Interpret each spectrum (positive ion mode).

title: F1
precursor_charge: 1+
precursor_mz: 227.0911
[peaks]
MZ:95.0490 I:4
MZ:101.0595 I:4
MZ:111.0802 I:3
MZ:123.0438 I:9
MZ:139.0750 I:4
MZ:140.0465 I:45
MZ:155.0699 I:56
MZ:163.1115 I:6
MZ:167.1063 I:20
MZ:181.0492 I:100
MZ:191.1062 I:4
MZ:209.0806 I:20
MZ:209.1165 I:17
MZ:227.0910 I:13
Likely formula C11H14O5 ([M+H]+, ion C11H15O5+). Likely class: Organooxygen compounds. Estimated probability 0.98. RT = 138 s.
Peaks:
  123.0438 C7H7O2+ (loss of C4H8O3)
  139.0750 C8H11O2+ (loss of C3H4O3)
  140.0465 C7H8O3+•
  155.0699 C8H11O3+ (loss of C3H4O2)
  181.0492 C9H9O4+ (loss of C2H6O)
  209.0806 C11H13O4+ (loss of H2O)
  227.0910 C11H15O5+ precursor
Structure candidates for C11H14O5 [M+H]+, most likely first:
  COc1cc(C(=O)CCO)cc(OC)c1O 40%
  other 60%

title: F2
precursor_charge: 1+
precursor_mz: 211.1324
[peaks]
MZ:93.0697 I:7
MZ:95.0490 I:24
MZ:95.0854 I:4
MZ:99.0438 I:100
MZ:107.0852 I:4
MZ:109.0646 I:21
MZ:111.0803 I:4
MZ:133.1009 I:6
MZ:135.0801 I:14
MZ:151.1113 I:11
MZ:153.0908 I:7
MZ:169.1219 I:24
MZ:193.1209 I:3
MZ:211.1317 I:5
Ion formula C12H19O3+; adduct and structure open. Estimated probability 1.00. RT = 123 s.
Peaks:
  93.0697 C7H9+ (loss of C5H10O3)
  95.0490 C6H7O+ (loss of C6H12O2)
  99.0438 C5H7O2+ (loss of C7H12O)
  109.0646 C7H9O+ (loss of C5H10O2)
  133.1009 C10H13+ (loss of C2H6O3)
  151.1113 C10H15O+ (loss of C2H4O2)
  153.0908 C9H13O2+ (loss of C3H6O)
  169.1219 C10H17O2+ (loss of C2H2O)
  211.1317 C12H19O3+ precursor

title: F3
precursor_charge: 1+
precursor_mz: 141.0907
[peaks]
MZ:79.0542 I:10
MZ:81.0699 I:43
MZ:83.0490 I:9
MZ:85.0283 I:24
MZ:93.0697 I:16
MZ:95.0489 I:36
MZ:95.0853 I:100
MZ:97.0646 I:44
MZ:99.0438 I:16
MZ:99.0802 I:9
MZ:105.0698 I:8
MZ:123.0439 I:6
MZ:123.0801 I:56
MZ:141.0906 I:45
Ion formula C8H13O2+; adduct and structure open. Estimated probability 1.00. RT = 123 s.
Peaks:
  79.0542 C6H7+ (loss of C2H6O2)
  81.0699 C6H9+ (loss of C2H4O2)
  83.0490 C5H7O+ (loss of C3H6O)
  85.0283 C4H5O2+ (loss of C4H8)
  93.0697 C7H9+ (loss of CH4O2)
  95.0489 C6H7O+ (loss of C2H6O)
  95.0853 C7H11+ (loss of CH2O2)
  97.0646 C6H9O+ (loss of C2H4O)
  99.0438 C5H7O2+ (loss of C3H6)
  99.0802 C6H11O+ (loss of C2H2O)
  105.0698 C8H9+ (loss of 2 H2O)
  123.0801 C8H11O+ (loss of H2O)
  141.0906 C8H13O2+ precursor
Structure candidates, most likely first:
  3-(oxan-2-yl)propanoic acid, O=C(O)CCC1CCCCO1 as [M+H-H2O]+ 22%
  Dimedone, CC1(C)CC(=O)CC(=O)C1 as [M+H]+ 10%
  5-(1-hydroxy-2-methylpropyl)oxolan-2-one, CC(C)C(O)C1CCC(=O)O1 as [M+H-H2O]+ 6%
  other 62%

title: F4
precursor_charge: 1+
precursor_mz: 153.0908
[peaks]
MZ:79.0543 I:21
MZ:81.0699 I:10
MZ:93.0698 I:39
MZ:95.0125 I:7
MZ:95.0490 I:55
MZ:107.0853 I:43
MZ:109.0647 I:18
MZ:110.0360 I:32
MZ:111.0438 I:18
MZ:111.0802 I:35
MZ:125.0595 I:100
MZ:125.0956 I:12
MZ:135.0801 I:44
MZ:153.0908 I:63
Ion formula C9H13O2+; adduct and structure open. Estimated probability 1.00. RT = 115 s.
Peaks:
  79.0543 C6H7+ (loss of C3H6O2)
  81.0699 C6H9+ (loss of C3H4O2)
  93.0698 C7H9+ (loss of C2H4O2)
  95.0125 C5H3O2+ (loss of C4H10)
  95.0490 C6H7O+ (loss of C3H6O)
  107.0853 C8H11+ (loss of CH2O2)
  109.0647 C7H9O+ (loss of C2H4O)
  110.0360 C6H6O2+•
  111.0438 C6H7O2+ (loss of C3H6)
  111.0802 C7H11O+ (loss of C2H2O)
  125.0595 C7H9O2+ (loss of C2H4)
  153.0908 C9H13O2+ precursor

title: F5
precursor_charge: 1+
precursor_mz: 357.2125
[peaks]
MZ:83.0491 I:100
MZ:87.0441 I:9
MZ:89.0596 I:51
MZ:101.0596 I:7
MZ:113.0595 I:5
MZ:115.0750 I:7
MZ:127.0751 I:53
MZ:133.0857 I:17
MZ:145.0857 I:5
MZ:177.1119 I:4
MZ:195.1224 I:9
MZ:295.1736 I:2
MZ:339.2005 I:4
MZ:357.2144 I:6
Likely formula C15H32O9 ([M+H]+, ion C15H33O9+). Likely class: Organooxygen compounds. Estimated probability 0.99. RT = 121 s.
Peaks:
  83.0491 C5H7O+
  87.0441 C4H7O2+
  89.0596 C4H9O2+
  101.0596 C5H9O2+
  113.0595 C6H9O2+
  115.0750 C6H11O2+
  127.0751 C7H11O2+
  133.0857 C6H13O3+
  145.0857 C7H13O3+
  177.1119 C8H17O4+ (loss of C7H16O5)
  195.1224 C8H19O5+ (loss of C7H14O4)
  357.2144 C15H33O9+ precursor

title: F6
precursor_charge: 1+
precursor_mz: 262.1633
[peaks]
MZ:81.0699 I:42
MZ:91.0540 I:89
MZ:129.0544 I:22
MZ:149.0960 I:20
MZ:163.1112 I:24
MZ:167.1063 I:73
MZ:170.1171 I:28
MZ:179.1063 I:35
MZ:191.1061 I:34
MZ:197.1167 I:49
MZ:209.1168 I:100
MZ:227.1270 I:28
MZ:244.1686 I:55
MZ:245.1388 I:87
Ion formula C12H24NO5+; adduct and structure open. Estimated probability 1.00. RT = 124 s.
Peaks:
  81.0699 C6H9+ (loss of C6H15NO5)
  91.0540 C7H7+ (loss of C5H17NO5)
  129.0544 C6H9O3+ (loss of C6H15NO2)
  149.0960 C10H13O+ (loss of C2H11NO4)
  163.1112 C11H15O+ (loss of CH9NO4)
  167.1063 C10H15O2+ (loss of C2H9NO3)
  170.1171 C9H16NO2+ (loss of C3H8O3)
  179.1063 C11H15O2+ (loss of CH9NO3)
  191.1061 C12H15O2+ (loss of H9NO3)
  197.1167 C11H17O3+ (loss of CH7NO2)
  209.1168 C12H17O3+ (loss of 2 H2O + NH3)
  227.1270 C12H19O4+ (loss of H2O + NH3)
  245.1388 C12H21O5+ (loss of NH3)

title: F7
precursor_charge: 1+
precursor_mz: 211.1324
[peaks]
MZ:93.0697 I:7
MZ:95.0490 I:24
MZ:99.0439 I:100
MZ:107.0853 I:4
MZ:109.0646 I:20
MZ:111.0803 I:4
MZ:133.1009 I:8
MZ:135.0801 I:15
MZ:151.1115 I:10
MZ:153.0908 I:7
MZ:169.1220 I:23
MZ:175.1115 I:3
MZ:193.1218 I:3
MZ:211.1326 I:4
Ion formula C12H19O3+; adduct and structure open. Estimated probability 1.00. RT = 129 s.
Peaks:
  93.0697 C7H9+ (loss of C5H10O3)
  95.0490 C6H7O+ (loss of C6H12O2)
  99.0439 C5H7O2+ (loss of C7H12O)
  109.0646 C7H9O+ (loss of C5H10O2)
  133.1009 C10H13+ (loss of C2H6O3)
  151.1115 C10H15O+ (loss of C2H4O2)
  153.0908 C9H13O2+ (loss of C3H6O)
  169.1220 C10H17O2+ (loss of C2H2O)
  211.1326 C12H19O3+ precursor

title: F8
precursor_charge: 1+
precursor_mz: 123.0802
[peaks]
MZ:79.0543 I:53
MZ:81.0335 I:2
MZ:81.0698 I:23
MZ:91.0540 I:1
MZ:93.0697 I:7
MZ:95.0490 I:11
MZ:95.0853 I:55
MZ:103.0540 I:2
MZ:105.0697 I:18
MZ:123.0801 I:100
Ion formula C8H11O+; adduct and structure open. Estimated probability 1.00. RT = 140 s.
Peaks:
  79.0543 C6H7+ (loss of C2H4O)
  81.0698 C6H9+ (loss of C2H2O)
  93.0697 C7H9+ (loss of CH2O)
  95.0490 C6H7O+ (loss of C2H4)
  95.0853 C7H11+ (loss of CO)
  105.0697 C8H9+ (loss of H2O)
  123.0801 C8H11O+ precursor

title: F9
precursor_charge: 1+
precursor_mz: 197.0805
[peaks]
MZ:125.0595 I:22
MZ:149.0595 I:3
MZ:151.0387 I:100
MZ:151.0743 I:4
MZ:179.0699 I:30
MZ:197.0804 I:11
Ion formula C10H13O4+; adduct and structure open. Likely class: Organooxygen compounds. Estimated probability 1.00. RT = 122 s.
Peaks:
  125.0595 C7H9O2+ (loss of C3H4O2)
  151.0387 C8H7O3+ (loss of C2H6O)
  151.0743 C9H11O2+ (loss of CH2O2)
  179.0699 C10H11O3+ (loss of H2O)
  197.0804 C10H13O4+ precursor

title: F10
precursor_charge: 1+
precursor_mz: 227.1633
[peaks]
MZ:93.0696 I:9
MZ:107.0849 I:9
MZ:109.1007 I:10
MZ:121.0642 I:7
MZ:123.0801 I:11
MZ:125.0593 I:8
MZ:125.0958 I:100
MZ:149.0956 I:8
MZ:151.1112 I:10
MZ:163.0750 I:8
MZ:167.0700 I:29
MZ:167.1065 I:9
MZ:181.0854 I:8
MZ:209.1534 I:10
Likely formula C13H22O3 ([M+H]+, ion C13H23O3+). Estimated probability 0.97. RT = 113 s.
Peaks:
  93.0696 C7H9+ (loss of C6H14O3)
  107.0849 C8H11+ (loss of C5H12O3)
  109.1007 C8H13+ (loss of C5H10O3)
  121.0642 C8H9O+ (loss of C5H14O2)
  123.0801 C8H11O+ (loss of C5H12O2)
  125.0593 C7H9O2+ (loss of C6H14O)
  149.0956 C10H13O+ (loss of C3H10O2)
  151.1112 C10H15O+ (loss of C3H8O2)
  167.1065 C10H15O2+ (loss of C3H8O)
  209.1534 C13H21O2+ (loss of H2O)

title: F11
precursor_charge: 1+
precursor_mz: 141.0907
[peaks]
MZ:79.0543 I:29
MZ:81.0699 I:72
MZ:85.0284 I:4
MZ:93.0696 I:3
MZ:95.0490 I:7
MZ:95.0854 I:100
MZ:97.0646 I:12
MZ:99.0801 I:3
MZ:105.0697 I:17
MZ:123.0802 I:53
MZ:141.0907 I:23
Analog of Terrein (CC=CC1=CC(=O)C(O)C1O); mass difference -13.9793, +H2 -O. (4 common, 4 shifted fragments) That gives C8H12O2 ([M+H]+). Most simply a carbonyl reduced to CH2, position undetermined. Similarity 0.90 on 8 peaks. RT = 139 s.
Peaks:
  79.0543 C6H7+ (loss of C2H6O2)
  81.0699 C6H9+ (loss of C2H4O2)
  93.0696 C7H9+ (loss of CH4O2)
  95.0490 C6H7O+ (loss of C2H6O)
  95.0854 C7H11+ (loss of CH2O2)
  97.0646 C6H9O+ (loss of C2H4O)
  105.0697 C8H9+ (loss of 2 H2O)
  123.0802 C8H11O+ (loss of H2O)
  141.0907 C8H13O2+ precursor

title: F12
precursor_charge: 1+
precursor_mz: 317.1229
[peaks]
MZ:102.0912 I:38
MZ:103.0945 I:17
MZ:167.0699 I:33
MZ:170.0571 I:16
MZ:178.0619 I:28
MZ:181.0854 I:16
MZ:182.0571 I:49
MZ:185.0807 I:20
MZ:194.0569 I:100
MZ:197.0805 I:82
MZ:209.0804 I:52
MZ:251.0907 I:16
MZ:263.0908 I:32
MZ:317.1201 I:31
Likely formula C14H20O8 ([M+H]+, ion C14H21O8+). Estimated probability 0.97. RT = 126 s.
Peaks:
  167.0699 C9H11O3+ (loss of C5H10O5)
  170.0571 C8H10O4+•
  178.0619 C10H10O3+•
  181.0854 C10H13O3+ (loss of C4H8O5)
  182.0571 C9H10O4+•
  185.0807 C9H13O4+ (loss of C5H8O4)
  194.0569 C10H10O4+•
  197.0805 C10H13O4+ (loss of C4H8O4)
  209.0804 C11H13O4+ (loss of C3H8O4)
  251.0907 C13H15O5+ (loss of CH6O3)
  263.0908 C14H15O5+ (loss of 3 H2O)
  317.1201 C14H21O8+ precursor

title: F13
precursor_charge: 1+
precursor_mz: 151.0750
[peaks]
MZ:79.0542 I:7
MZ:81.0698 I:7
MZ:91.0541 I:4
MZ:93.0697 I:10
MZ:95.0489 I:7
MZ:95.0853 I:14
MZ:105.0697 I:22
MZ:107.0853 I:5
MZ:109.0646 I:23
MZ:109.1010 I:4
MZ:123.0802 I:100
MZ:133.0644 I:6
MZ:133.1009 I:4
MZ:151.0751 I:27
Ion formula C9H11O2+; adduct and structure open. May be an in-source fragment. Estimated probability 1.00. RT = 131 s.
Peaks:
  79.0542 C6H7+ (loss of C3H4O2)
  81.0698 C6H9+ (loss of C3H2O2)
  93.0697 C7H9+ (loss of C2H2O2)
  95.0489 C6H7O+ (loss of C3H4O)
  95.0853 C7H11+ (loss of C2O2)
  105.0697 C8H9+ (loss of CH2O2)
  107.0853 C8H11+ (loss of CO2)
  109.0646 C7H9O+ (loss of C2H2O)
  123.0802 C8H11O+ (loss of CO)
  133.0644 C9H9O+ (loss of H2O)
  151.0751 C9H11O2+ precursor

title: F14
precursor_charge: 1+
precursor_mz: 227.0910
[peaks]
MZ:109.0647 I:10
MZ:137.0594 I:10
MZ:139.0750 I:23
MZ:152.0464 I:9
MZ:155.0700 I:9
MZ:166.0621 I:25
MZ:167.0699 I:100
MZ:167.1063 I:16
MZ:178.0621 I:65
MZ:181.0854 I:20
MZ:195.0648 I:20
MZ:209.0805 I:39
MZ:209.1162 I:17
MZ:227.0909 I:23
Likely formula C11H14O5 ([M+H]+, ion C11H15O5+). Estimated probability 0.83. RT = 132 s.
Peaks:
  109.0647 C7H9O+ (loss of C4H6O4)
  137.0594 C8H9O2+ (loss of C3H6O3)
  139.0750 C8H11O2+ (loss of C3H4O3)
  155.0700 C8H11O3+ (loss of C3H4O2)
  166.0621 C9H10O3+•
  167.0699 C9H11O3+ (loss of C2H4O2)
  178.0621 C10H10O3+•
  181.0854 C10H13O3+ (loss of CH2O2)
  195.0648 C10H11O4+ (loss of CH4O)
  209.0805 C11H13O4+ (loss of H2O)
  227.0909 C11H15O5+ precursor

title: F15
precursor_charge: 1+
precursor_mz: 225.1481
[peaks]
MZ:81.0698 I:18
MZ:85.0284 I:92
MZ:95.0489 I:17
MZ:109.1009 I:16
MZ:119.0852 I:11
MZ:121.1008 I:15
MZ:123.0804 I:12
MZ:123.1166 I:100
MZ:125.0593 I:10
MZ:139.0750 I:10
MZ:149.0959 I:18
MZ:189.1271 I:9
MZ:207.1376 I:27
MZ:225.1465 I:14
Ion formula C13H21O3+; adduct and structure open. Estimated probability 1.00. RT = 136 s.
Peaks:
  81.0698 C6H9+ (loss of C7H12O3)
  85.0284 C4H5O2+ (loss of C9H16O)
  95.0489 C6H7O+ (loss of C7H14O2)
  109.1009 C8H13+ (loss of C5H8O3)
  119.0852 C9H11+ (loss of C4H10O3)
  121.1008 C9H13+ (loss of C4H8O3)
  123.0804 C8H11O+ (loss of C5H10O2)
  123.1166 C9H15+ (loss of C4H6O3)
  125.0593 C7H9O2+ (loss of C6H12O)
  139.0750 C8H11O2+ (loss of C5H10O)
  149.0959 C10H13O+ (loss of C3H8O2)
  189.1271 C13H17O+ (loss of 2 H2O)
  207.1376 C13H19O2+ (loss of H2O)
  225.1465 C13H21O3+ precursor

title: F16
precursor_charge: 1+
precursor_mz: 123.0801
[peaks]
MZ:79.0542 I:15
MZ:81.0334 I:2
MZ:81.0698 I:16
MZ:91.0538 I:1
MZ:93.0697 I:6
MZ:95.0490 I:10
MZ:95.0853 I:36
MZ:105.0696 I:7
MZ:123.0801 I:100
Ion formula C8H11O+; adduct and structure open. Estimated probability 1.00. RT = 130 s.
Peaks:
  79.0542 C6H7+ (loss of C2H4O)
  81.0334 C5H5O+ (loss of C3H6)
  81.0698 C6H9+ (loss of C2H2O)
  93.0697 C7H9+ (loss of CH2O)
  95.0490 C6H7O+ (loss of C2H4)
  95.0853 C7H11+ (loss of CO)
  105.0696 C8H9+ (loss of H2O)
  123.0801 C8H11O+ precursor

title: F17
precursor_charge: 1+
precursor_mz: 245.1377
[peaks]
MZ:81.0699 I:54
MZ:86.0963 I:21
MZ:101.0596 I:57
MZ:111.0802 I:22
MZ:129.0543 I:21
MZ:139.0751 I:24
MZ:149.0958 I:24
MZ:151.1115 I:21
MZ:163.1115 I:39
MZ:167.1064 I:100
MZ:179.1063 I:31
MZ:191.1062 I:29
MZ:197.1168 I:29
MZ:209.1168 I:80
Formula only (level 4): ion C12H21O5+; adduct uncertain. RT = 139 s.
Peaks:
  81.0699 C6H9+ (loss of C6H12O5)
  101.0596 C5H9O2+ (loss of C7H12O3)
  111.0802 C7H11O+ (loss of C5H10O4)
  129.0543 C6H9O3+ (loss of C6H12O2)
  139.0751 C8H11O2+ (loss of C4H10O3)
  149.0958 C10H13O+ (loss of C2H8O4)
  151.1115 C10H15O+ (loss of C2H6O4)
  163.1115 C11H15O+ (loss of CH6O4)
  167.1064 C10H15O2+ (loss of C2H6O3)
  179.1063 C11H15O2+ (loss of CH6O3)
  191.1062 C12H15O2+ (loss of 3 H2O)
  197.1168 C11H17O3+ (loss of CH4O2)
  209.1168 C12H17O3+ (loss of 2 H2O)

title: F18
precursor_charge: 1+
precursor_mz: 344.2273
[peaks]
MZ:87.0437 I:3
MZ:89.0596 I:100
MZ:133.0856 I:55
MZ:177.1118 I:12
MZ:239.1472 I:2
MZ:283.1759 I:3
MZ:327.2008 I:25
[M+NH4]+ of C14H30O8: heptaethylene glycol, OCCOCCOCCOCCOCCOCCOCCO. Likely class: Organooxygen compounds. Estimated probability 0.96. RT = 136 s.
Peaks:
  89.0596 C4H9O2+
  133.0856 C6H13O3+
  177.1118 C8H17O4+ (loss of C6H17NO4)
  327.2008 C14H31O8+ (loss of NH3)
Structure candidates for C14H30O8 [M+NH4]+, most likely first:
  heptaethylene glycol, OCCOCCOCCOCCOCCOCCOCCO 96%
  other 4%

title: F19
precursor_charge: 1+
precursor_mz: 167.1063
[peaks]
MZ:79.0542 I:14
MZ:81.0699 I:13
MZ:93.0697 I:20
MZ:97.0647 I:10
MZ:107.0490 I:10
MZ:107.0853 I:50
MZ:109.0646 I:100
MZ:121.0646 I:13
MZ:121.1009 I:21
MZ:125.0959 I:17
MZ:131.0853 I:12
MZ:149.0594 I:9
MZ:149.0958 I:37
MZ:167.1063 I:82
Ion formula C10H15O2+; adduct and structure open. Estimated probability 1.00. RT = 139 s.
Peaks:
  79.0542 C6H7+ (loss of C4H8O2)
  81.0699 C6H9+ (loss of C4H6O2)
  93.0697 C7H9+ (loss of C3H6O2)
  97.0647 C6H9O+ (loss of C4H6O)
  107.0490 C7H7O+ (loss of C3H8O)
  107.0853 C8H11+ (loss of C2H4O2)
  109.0646 C7H9O+ (loss of C3H6O)
  121.0646 C8H9O+ (loss of C2H6O)
  121.1009 C9H13+ (loss of CH2O2)
  131.0853 C10H11+ (loss of 2 H2O)
  149.0958 C10H13O+ (loss of H2O)
  167.1063 C10H15O2+ precursor

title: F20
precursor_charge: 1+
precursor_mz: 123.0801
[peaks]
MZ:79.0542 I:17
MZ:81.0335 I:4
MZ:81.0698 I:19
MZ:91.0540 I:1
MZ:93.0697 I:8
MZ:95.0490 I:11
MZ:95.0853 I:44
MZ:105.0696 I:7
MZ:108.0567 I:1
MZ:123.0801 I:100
Ion formula C8H11O+; adduct and structure open. Estimated probability 1.00. RT = 125 s.
Peaks:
  79.0542 C6H7+ (loss of C2H4O)
  81.0335 C5H5O+ (loss of C3H6)
  81.0698 C6H9+ (loss of C2H2O)
  93.0697 C7H9+ (loss of CH2O)
  95.0490 C6H7O+ (loss of C2H4)
  95.0853 C7H11+ (loss of CO)
  105.0696 C8H9+ (loss of H2O)
  123.0801 C8H11O+ precursor

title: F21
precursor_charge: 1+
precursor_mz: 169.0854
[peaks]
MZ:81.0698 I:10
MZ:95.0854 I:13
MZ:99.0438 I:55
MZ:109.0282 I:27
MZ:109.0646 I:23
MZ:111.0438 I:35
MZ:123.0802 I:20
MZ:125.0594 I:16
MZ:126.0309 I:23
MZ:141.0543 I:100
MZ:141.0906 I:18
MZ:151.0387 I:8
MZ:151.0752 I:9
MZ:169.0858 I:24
Ion formula C9H13O3+; adduct and structure open. Estimated probability 1.00. RT = 117 s.
Peaks:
  81.0698 C6H9+ (loss of C3H4O3)
  95.0854 C7H11+ (loss of C2H2O3)
  99.0438 C5H7O2+ (loss of C4H6O)
  109.0282 C6H5O2+ (loss of C3H8O)
  109.0646 C7H9O+ (loss of C2H4O2)
  111.0438 C6H7O2+ (loss of C3H6O)
  123.0802 C8H11O+ (loss of CH2O2)
  125.0594 C7H9O2+ (loss of C2H4O)
  126.0309 C6H6O3+•
  141.0543 C7H9O3+ (loss of C2H4)
  141.0906 C8H13O2+ (loss of CO)
  151.0752 C9H11O2+ (loss of H2O)
  169.0858 C9H13O3+ precursor

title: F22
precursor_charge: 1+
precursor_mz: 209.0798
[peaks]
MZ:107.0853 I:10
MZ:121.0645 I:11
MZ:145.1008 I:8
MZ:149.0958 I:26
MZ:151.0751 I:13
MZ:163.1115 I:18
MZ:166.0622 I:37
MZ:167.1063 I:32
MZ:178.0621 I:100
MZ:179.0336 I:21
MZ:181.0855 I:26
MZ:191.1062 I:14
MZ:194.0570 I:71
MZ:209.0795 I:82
Best ion formula, uncertain: C11H13O4+. Estimated probability 0.88. RT = 127 s.
Peaks:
  107.0853 C8H11+ (loss of C3H2O4)
  121.0645 C8H9O+ (loss of C3H4O3)
  151.0751 C9H11O2+ (loss of C2H2O2)
  166.0622 C9H10O3+•
  178.0621 C10H10O3+•
  179.0336 C9H7O4+ (loss of C2H6)
  181.0855 C10H13O3+ (loss of CO)
  194.0570 C10H10O4+•
  209.0795 C11H13O4+ precursor

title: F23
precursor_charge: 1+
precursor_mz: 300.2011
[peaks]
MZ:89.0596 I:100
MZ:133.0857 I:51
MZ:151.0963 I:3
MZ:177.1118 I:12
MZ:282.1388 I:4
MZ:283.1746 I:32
[M+NH4]+ of C12H26O7: Hexaethylene glycol, OCCOCCOCCOCCOCCOCCO. Likely class: Organooxygen compounds. Estimated probability 0.95. RT = 112 s.
Peaks:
  89.0596 C4H9O2+
  133.0857 C6H13O3+ (loss of C6H17NO4)
  283.1746 C12H27O7+ (loss of NH3)
Structure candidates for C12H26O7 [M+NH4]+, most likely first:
  Hexaethylene glycol, OCCOCCOCCOCCOCCOCCO 95%
  other 5%

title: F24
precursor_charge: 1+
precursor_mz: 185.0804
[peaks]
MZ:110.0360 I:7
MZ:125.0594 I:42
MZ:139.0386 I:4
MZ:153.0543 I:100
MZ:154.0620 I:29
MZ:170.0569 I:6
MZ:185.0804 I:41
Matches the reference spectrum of 3,4,5-Trimethoxyphenol. Formula C9H12O4, ion [M+H]+, structure Oc1cc(OC)c(OC)c(OC)c1. (Benzenoids / Phenols). RT = 120 s.
Peaks:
  125.0594 C7H9O2+ (loss of C2H4O2)
  139.0386 C7H7O3+ (loss of C2H6O)
  153.0543 C8H9O3+ (loss of CH4O)
  154.0620 C8H10O3+•
  185.0804 C9H13O4+ precursor

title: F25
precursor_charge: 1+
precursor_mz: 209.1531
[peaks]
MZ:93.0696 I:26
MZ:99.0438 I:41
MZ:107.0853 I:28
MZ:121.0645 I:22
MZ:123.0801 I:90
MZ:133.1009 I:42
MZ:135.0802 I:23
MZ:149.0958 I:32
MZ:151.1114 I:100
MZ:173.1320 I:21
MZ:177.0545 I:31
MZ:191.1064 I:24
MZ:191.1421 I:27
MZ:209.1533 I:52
Ion formula C13H21O2+; adduct and structure open. Estimated probability 1.00. RT = 110 s.
Peaks:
  93.0696 C7H9+ (loss of C6H12O2)
  99.0438 C5H7O2+ (loss of C8H14)
  107.0853 C8H11+ (loss of C5H10O2)
  121.0645 C8H9O+ (loss of C5H12O)
  123.0801 C8H11O+ (loss of C5H10O)
  133.1009 C10H13+ (loss of C3H8O2)
  149.0958 C10H13O+ (loss of C3H8O)
  151.1114 C10H15O+ (loss of C3H6O)
  173.1320 C13H17+ (loss of 2 H2O)
  191.1421 C13H19O+ (loss of H2O)
  209.1533 C13H21O2+ precursor

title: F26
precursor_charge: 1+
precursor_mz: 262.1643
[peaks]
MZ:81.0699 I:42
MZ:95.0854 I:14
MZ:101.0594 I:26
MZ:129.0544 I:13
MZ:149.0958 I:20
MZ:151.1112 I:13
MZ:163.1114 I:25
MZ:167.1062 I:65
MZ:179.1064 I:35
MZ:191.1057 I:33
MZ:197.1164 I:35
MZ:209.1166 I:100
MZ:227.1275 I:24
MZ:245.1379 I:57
Ion formula C12H24NO5+; adduct and structure open. Estimated probability 1.00. RT = 136 s.
Peaks:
  81.0699 C6H9+ (loss of C6H15NO5)
  95.0854 C7H11+ (loss of C5H13NO5)
  101.0594 C5H9O2+ (loss of C7H15NO3)
  129.0544 C6H9O3+ (loss of C6H15NO2)
  149.0958 C10H13O+ (loss of C2H11NO4)
  151.1112 C10H15O+ (loss of C2H9NO4)
  163.1114 C11H15O+ (loss of CH9NO4)
  167.1062 C10H15O2+ (loss of C2H9NO3)
  179.1064 C11H15O2+ (loss of CH9NO3)
  191.1057 C12H15O2+ (loss of H9NO3)
  197.1164 C11H17O3+ (loss of CH7NO2)
  209.1166 C12H17O3+ (loss of 2 H2O + NH3)
  227.1275 C12H19O4+ (loss of H2O + NH3)
  245.1379 C12H21O5+ (loss of NH3)

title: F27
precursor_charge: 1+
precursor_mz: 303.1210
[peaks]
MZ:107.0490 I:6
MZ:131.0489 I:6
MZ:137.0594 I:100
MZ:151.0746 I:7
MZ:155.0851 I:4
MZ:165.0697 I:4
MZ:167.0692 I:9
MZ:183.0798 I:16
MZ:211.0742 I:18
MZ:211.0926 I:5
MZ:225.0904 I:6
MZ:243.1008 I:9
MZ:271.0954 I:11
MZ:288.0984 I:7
Ion formula C17H19O5+; adduct and structure open. Estimated probability 1.00. RT = 114 s.
Peaks:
  107.0490 C7H7O+ (loss of C10H12O4)
  131.0489 C9H7O+ (loss of C8H12O4)
  137.0594 C8H9O2+ (loss of C9H10O3)
  151.0746 C9H11O2+ (loss of C8H8O3)
  155.0851 C12H11+ (loss of C5H8O5)
  165.0697 C13H9+ (loss of C4H10O5)
  167.0692 C9H11O3+ (loss of C8H8O2)
  183.0798 C13H11O+ (loss of C4H8O4)
  211.0742 C14H11O2+ (loss of C3H8O3)
  225.0904 C15H13O2+ (loss of C2H6O3)
  243.1008 C15H15O3+ (loss of C2H4O2)
  271.0954 C16H15O4+ (loss of CH4O)
Structure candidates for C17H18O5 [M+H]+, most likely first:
  COc1cc(C2Oc3cc(OC)c(O)cc3C2C)ccc1O 9%
  Griffithane D, COC1=CC(=O)C(CCCc2ccc(O)c(OC)c2)=CC1=O 8%
  COC1=CC(=O)C(C(C)Cc2ccc(OC)c(O)c2)=CC1=O 5%
  other 78%

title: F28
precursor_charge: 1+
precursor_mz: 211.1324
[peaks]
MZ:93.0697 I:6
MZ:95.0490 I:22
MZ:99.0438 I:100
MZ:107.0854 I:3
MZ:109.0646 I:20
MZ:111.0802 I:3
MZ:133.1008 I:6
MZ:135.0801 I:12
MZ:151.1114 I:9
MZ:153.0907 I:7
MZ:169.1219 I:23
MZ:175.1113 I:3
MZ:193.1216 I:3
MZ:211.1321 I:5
Ion formula C12H19O3+; adduct and structure open. Estimated probability 1.00. RT = 134 s.
Peaks:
  93.0697 C7H9+ (loss of C5H10O3)
  95.0490 C6H7O+ (loss of C6H12O2)
  99.0438 C5H7O2+ (loss of C7H12O)
  109.0646 C7H9O+ (loss of C5H10O2)
  133.1008 C10H13+ (loss of C2H6O3)
  151.1114 C10H15O+ (loss of C2H4O2)
  153.0907 C9H13O2+ (loss of C3H6O)
  169.1219 C10H17O2+ (loss of C2H2O)
  211.1321 C12H19O3+ precursor

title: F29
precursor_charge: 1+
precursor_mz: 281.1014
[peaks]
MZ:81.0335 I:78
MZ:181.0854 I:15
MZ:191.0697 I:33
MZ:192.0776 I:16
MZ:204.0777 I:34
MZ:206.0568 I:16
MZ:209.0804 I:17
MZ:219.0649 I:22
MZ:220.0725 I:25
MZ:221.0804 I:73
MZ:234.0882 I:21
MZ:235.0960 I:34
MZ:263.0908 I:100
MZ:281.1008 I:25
Ion formula C14H17O6+; adduct and structure open. Estimated probability 0.99. RT = 131 s.
Peaks:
  81.0335 C5H5O+
  181.0854 C10H13O3+ (loss of C4H4O3)
  191.0697 C11H11O3+ (loss of C3H6O3)
  192.0776 C11H12O3+•
  204.0777 C12H12O3+•
  206.0568 C11H10O4+•
  209.0804 C11H13O4+ (loss of C3H4O2)
  219.0649 C12H11O4+ (loss of C2H6O2)
  220.0725 C12H12O4+•
  221.0804 C12H13O4+ (loss of C2H4O2)
  234.0882 C13H14O4+•
  235.0960 C13H15O4+ (loss of CH2O2)
  263.0908 C14H15O5+ (loss of H2O)
  281.1008 C14H17O6+ precursor

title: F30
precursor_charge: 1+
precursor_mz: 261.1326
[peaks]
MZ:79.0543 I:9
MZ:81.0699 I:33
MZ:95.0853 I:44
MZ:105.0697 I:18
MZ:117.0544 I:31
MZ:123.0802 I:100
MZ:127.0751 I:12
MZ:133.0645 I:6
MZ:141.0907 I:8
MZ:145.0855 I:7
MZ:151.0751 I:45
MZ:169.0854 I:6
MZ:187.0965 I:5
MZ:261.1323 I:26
Ion formula C12H21O6+; adduct and structure open. Estimated probability 0.99. RT = 133 s.
Peaks:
  79.0543 C6H7+ (loss of C6H14O6)
  81.0699 C6H9+ (loss of C6H12O6)
  95.0853 C7H11+ (loss of C5H10O6)
  105.0697 C8H9+ (loss of C4H12O6)
  117.0544 C5H9O3+ (loss of C7H12O3)
  123.0802 C8H11O+ (loss of C4H10O5)
  127.0751 C7H11O2+ (loss of C5H10O4)
  133.0645 C9H9O+ (loss of C3H12O5)
  141.0907 C8H13O2+ (loss of C4H8O4)
  145.0855 C7H13O3+ (loss of C5H8O3)
  151.0751 C9H11O2+ (loss of C3H10O4)
  169.0854 C9H13O3+ (loss of C3H8O3)
  187.0965 C9H15O4+ (loss of C3H6O2)
  261.1323 C12H21O6+ precursor

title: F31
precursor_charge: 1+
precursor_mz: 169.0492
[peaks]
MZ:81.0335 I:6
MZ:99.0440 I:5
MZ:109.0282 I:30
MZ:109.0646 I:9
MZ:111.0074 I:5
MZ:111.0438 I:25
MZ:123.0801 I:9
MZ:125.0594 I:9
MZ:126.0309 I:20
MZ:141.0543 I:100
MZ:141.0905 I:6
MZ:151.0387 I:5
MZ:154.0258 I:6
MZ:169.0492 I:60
Ion formula C8H9O4+; adduct and structure open. Estimated probability 1.00. RT = 115 s.
Peaks:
  81.0335 C5H5O+ (loss of C3H4O3)
  99.0440 C5H7O2+ (loss of C3H2O2)
  109.0282 C6H5O2+ (loss of C2H4O2)
  111.0074 C5H3O3+ (loss of C3H6O)
  111.0438 C6H7O2+ (loss of C2H2O2)
  125.0594 C7H9O2+ (loss of CO2)
  126.0309 C6H6O3+•
  141.0543 C7H9O3+ (loss of CO)
  151.0387 C8H7O3+ (loss of H2O)
  169.0492 C8H9O4+ precursor

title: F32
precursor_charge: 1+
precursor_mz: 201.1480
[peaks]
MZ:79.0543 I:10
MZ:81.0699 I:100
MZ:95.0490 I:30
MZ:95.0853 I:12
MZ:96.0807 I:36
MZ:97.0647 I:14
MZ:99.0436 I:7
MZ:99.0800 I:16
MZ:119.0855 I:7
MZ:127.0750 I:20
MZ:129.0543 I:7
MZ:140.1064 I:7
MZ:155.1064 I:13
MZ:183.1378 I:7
Likely formula C11H20O3 ([M+H]+, ion C11H21O3+). Estimated probability 0.92. RT = 122 s.
Peaks:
  79.0543 C6H7+ (loss of C5H14O3)
  81.0699 C6H9+ (loss of C5H12O3)
  95.0490 C6H7O+ (loss of C5H14O2)
  95.0853 C7H11+ (loss of C4H10O3)
  97.0647 C6H9O+ (loss of C5H12O2)
  99.0436 C5H7O2+ (loss of C6H14O)
  99.0800 C6H11O+ (loss of C5H10O2)
  119.0855 C9H11+ (loss of C2H10O3)
  127.0750 C7H11O2+ (loss of C4H10O)
  129.0543 C6H9O3+ (loss of C5H12)
  155.1064 C9H15O2+ (loss of C2H6O)
  183.1378 C11H19O2+ (loss of H2O)

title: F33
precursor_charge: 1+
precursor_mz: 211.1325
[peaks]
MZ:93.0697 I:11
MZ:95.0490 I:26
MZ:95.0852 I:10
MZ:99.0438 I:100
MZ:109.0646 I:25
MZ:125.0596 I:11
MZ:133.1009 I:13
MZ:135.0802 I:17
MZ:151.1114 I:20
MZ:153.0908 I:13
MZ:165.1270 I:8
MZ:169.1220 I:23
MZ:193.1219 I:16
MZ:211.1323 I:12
Ion formula C12H19O3+; adduct and structure open. Estimated probability 1.00. RT = 140 s.
Peaks:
  93.0697 C7H9+ (loss of C5H10O3)
  95.0490 C6H7O+ (loss of C6H12O2)
  95.0852 C7H11+ (loss of C5H8O3)
  99.0438 C5H7O2+ (loss of C7H12O)
  109.0646 C7H9O+ (loss of C5H10O2)
  125.0596 C7H9O2+ (loss of C5H10O)
  133.1009 C10H13+ (loss of C2H6O3)
  151.1114 C10H15O+ (loss of C2H4O2)
  153.0908 C9H13O2+ (loss of C3H6O)
  165.1270 C11H17O+ (loss of CH2O2)
  169.1220 C10H17O2+ (loss of C2H2O)
  193.1219 C12H17O2+ (loss of H2O)
  211.1323 C12H19O3+ precursor

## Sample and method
Source given for the study: Homo sapiens
Mass spectrometer: Q Exactive
This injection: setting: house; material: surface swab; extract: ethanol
Study: Homechem LCMS data
